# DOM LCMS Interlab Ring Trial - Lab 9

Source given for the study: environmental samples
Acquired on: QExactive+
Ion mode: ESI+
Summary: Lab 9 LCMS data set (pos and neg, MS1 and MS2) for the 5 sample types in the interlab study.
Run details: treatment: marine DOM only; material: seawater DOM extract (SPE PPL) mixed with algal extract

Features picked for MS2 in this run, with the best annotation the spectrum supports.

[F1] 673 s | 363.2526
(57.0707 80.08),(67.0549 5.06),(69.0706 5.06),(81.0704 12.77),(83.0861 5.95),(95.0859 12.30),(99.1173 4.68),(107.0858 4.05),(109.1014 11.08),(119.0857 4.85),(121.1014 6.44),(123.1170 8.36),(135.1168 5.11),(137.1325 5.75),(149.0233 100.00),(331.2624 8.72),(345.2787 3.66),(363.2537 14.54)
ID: Ion formula C22H35O4+; adduct and structure open. Class: Benzene and substituted derivatives. Estimated probability 0.99.
Candidates for C22H34O4 [M+H]+, with the chance of each: 0.09 Diisoheptyl phthalate, CC(C)CCCCOC(=O)c1ccccc1C(=O)OCCCCC(C)C | 0.03 Diheptyl phthalate, CCCCCCCOC(=O)c1ccccc1C(=O)OCCCCCCC | 0.88 something else

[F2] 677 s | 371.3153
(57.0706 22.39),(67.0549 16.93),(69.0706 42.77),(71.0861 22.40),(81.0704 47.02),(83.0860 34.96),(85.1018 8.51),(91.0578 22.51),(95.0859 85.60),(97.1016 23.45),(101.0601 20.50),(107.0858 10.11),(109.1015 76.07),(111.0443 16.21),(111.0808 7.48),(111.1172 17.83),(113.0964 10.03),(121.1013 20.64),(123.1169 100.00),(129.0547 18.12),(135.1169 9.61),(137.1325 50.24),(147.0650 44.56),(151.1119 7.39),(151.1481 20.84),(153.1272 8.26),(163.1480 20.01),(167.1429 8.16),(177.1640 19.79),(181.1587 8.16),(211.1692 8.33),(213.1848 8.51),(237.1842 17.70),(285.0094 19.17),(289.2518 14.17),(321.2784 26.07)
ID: Ion C22H43O4+, likely [M+H]+ of C22H42O4; structure open. Class: Fatty Acyls. Estimated probability 0.84.

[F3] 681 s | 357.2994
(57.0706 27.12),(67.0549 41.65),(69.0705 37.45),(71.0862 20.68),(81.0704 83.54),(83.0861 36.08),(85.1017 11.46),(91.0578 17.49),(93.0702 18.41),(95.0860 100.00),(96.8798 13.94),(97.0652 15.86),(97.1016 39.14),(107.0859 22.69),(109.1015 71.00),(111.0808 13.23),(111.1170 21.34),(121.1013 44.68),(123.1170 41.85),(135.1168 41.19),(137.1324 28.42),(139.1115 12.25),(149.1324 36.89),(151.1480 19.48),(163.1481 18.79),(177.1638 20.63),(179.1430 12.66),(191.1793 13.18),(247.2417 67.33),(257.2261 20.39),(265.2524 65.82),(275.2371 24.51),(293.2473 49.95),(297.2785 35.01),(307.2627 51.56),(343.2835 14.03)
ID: Ion C21H41O4+, likely [M+H]+ of C21H40O4; structure open. Estimated probability 0.96.

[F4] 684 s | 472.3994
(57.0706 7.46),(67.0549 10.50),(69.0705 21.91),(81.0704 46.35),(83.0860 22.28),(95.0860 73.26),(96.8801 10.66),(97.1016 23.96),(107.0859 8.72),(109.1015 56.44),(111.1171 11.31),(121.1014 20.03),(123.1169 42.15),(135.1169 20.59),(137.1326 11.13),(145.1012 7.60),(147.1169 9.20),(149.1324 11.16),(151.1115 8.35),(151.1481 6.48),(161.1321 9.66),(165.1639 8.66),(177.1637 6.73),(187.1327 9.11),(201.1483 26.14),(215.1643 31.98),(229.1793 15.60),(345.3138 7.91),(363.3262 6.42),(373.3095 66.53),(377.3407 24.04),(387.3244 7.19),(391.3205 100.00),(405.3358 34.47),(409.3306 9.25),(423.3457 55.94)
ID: Ion C27H54NO5+, likely [M+NH4]+ of C27H50O5; structure open. Estimated probability 0.96.

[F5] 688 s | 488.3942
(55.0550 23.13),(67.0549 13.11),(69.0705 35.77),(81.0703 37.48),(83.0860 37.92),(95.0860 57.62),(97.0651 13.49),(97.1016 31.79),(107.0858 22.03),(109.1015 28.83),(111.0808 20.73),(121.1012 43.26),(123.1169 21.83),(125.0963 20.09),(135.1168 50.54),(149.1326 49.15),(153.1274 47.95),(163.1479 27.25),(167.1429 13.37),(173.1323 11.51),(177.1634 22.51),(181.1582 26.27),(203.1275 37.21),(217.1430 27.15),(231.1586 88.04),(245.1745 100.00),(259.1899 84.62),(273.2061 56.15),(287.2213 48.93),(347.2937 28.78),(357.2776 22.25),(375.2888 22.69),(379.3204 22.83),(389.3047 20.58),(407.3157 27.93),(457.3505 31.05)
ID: Ion C27H54NO6+, likely [M+NH4]+ of C27H50O6; structure open. Estimated probability 0.96.

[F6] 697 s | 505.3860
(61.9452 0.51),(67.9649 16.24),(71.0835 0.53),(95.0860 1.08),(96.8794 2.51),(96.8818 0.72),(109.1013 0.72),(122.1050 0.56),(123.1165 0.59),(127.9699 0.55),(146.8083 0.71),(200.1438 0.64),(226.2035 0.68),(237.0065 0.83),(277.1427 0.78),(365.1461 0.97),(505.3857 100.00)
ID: No annotation.

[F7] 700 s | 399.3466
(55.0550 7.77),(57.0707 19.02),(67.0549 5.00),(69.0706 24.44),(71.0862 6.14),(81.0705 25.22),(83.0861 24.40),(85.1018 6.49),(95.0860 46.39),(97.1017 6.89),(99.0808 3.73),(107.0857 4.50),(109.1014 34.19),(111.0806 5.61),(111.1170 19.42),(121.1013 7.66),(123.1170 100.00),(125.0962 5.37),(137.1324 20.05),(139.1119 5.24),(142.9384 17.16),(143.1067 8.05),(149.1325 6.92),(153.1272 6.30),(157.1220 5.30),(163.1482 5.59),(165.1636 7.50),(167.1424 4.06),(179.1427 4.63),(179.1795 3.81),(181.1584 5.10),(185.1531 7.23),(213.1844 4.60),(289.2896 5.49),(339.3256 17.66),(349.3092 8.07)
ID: Ion C24H47O4+, likely [M+H]+ of C24H46O4; structure open. Estimated probability 0.93.

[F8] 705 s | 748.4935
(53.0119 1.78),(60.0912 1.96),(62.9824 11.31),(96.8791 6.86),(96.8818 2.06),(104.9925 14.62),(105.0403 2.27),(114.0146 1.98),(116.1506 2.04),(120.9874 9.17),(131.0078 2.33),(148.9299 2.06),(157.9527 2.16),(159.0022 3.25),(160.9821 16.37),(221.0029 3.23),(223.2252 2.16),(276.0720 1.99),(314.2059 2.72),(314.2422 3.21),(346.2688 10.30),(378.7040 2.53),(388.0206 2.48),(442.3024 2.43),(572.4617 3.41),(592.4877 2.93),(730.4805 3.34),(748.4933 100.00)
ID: Unknown.
